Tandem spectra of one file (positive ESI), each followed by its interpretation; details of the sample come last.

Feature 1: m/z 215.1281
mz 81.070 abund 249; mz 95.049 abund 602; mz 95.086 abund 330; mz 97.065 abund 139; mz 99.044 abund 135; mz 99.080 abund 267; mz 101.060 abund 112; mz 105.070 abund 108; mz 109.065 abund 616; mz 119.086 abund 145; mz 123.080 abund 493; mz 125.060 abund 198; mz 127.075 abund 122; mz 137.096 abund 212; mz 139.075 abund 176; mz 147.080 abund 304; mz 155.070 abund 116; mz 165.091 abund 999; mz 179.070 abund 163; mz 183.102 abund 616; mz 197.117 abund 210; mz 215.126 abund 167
The ion is C11H19O4+. Retention time: 3.9 min.

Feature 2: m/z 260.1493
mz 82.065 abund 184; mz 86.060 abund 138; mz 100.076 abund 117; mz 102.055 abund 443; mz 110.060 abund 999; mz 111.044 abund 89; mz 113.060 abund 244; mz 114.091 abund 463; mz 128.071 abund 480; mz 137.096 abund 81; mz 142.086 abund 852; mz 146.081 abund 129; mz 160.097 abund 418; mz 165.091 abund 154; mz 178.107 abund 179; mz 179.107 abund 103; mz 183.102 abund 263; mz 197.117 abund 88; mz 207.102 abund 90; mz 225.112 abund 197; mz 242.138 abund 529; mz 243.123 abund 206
The ion is C12H22NO5+. Retention time: 3.9 min.

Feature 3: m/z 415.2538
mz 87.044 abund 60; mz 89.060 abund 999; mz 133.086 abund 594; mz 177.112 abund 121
Level 3: C18H38O10 | [M+H]+ | Nonaethylene glycol or isomer | OCCOCCOCCOCCOCCOCCOCCOCCOCCO. Retention time: 3.9 min.

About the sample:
Source given for the study: environmental samples
Instrument: Q Exactive
Preparation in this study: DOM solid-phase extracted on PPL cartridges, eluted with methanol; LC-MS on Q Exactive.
Sample metadata: extract: PPL solid-phase extraction, methanol; material: seawater dissolved organic matter (PPL extract); setting: water depth 12 m
Project: DOM - Patagonia Fjord
Tags: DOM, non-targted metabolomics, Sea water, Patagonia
